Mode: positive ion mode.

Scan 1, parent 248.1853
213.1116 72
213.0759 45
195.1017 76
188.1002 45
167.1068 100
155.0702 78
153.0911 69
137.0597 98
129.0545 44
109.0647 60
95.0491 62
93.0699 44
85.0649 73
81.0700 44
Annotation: The ion is C12H26NO4+. (p = 0.98). RT 1.1 min.
Peak formulas, by exact mass: 81.0700: C6H9+; 85.0649: C5H9O+; 93.0699: C7H9+; 95.0491: C6H7O+; 109.0647: C7H9O+; 129.0545: C6H9O3+; 153.0911: C9H13O2+ (C3H13NO2 lost); 167.1068: C10H15O2+ (C2H11NO2 lost)

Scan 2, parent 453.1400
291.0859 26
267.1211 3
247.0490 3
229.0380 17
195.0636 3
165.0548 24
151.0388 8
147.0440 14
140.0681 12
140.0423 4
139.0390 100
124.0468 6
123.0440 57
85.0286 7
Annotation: Likely formula C21H24O11 ([M+H]+, ion C21H25O11+). Likely class: Flavonoids. (p = 0.97). RT 1.1 min.
Peak formulas, by exact mass: 85.0286: C4H5O2+; 123.0440: C7H7O2+; 139.0390: C7H7O3+; 147.0440: C9H7O2+; 151.0388: C8H7O3+; 165.0548: C9H9O3+; 291.0859: C15H15O6+
Candidates for C21H24O11 [M+H]+, with the chance of each: Catechin 7-O-glucopyranoside, OCC1OC(Oc2cc(O)c3c(c2)OC(c2ccc(O)c(O)c2)C(O)C3)C(O)C(O)C1O, p=50%; Catechin-5-O-glucoside, OCC1OC(Oc2cc(O)cc3c2CC(O)C(c2ccc(O)c(O)c2)O3)C(O)C(O)C1O, p=17%; Catechin 4'-O-glucopyranoside, OCC1OC(Oc2ccc(C3Oc4cc(O)cc(O)c4CC3O)cc2O)C(O)C(O)C1O, p=7%; Catechin 3'-glucoside, OCC1OC(Oc2cc(C3Oc4cc(O)cc(O)c4CC3O)ccc2O)C(O)C(O)C1O, p=5%; other, p=21%

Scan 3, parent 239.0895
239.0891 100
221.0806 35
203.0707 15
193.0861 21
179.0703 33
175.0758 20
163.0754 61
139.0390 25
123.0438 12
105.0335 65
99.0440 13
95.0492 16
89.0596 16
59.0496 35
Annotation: The ion is C10H16NaO5+. Another ion of the same compound would help confirm this. (p = 0.92). RT 1.1 min.
Peak formulas, by exact mass: 59.0496: C3H7O+; 89.0596: C4H9O2+; 95.0492: C6H7O+; 99.0440: C5H7O2+; 105.0335: C7H5O+; 123.0438: C7H7O2+; 139.0390: C7H7O3+; 163.0754: C10H11O2+ (H5NaO3 lost); 179.0703: C10H11O3+ (H5NaO2 lost); 239.0891: precursor

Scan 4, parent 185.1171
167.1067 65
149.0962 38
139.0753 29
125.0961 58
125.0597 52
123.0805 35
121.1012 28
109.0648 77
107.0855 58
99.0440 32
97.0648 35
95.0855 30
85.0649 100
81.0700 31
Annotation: The ion is C10H17O3+. (p = 0.99). RT 1.2 min.
Peak formulas, by exact mass: 81.0700: C6H9+; 85.0649: C5H9O+; 95.0855: C7H11+ (C3H6O3 lost); 97.0648: C6H9O+ (C4H8O2 lost); 99.0440: C5H7O2+ (C5H10O lost); 107.0855: C8H11+ (C2H6O3 lost); 109.0648: C7H9O+ (C3H8O2 lost); 125.0597: C7H9O2+ (C3H8O lost); 139.0753: C8H11O2+ (C2H6O lost); 167.1067: C10H15O2+ (H2O lost)

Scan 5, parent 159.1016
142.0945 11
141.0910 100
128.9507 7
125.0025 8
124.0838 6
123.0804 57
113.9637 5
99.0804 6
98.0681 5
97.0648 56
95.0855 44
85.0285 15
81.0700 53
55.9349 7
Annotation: Likely formula C8H14O3 ([M+H]+, ion C8H15O3+). (p = 0.94). RT 1.3 min.
Peak formulas, by exact mass: 81.0700: C6H9+ (C2H6O3 lost); 85.0285: C4H5O2+ (C4H10O lost); 95.0855: C7H11+ (CH2O2 + H2O lost); 97.0648: C6H9O+ (C2H6O2 lost); 99.0804: C6H11O+ (C2H4O2 lost); 141.0910: C8H13O2+ (H2O lost)
Candidates for C8H14O3 [M+H]+, with the chance of each: 7-keto-n-caprylic acid, CC(=O)CCCCCC(=O)O, p=10%; other, p=90%

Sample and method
Organism or sample type: Homo sapiens
Mass spectrometer: Q Exactive
Material: oral cavity swab
Method: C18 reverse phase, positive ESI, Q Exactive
Extract: ethanol-water (9:1)
Time: day 8
Keywords: SEED, untargeted metabolomics, fecal
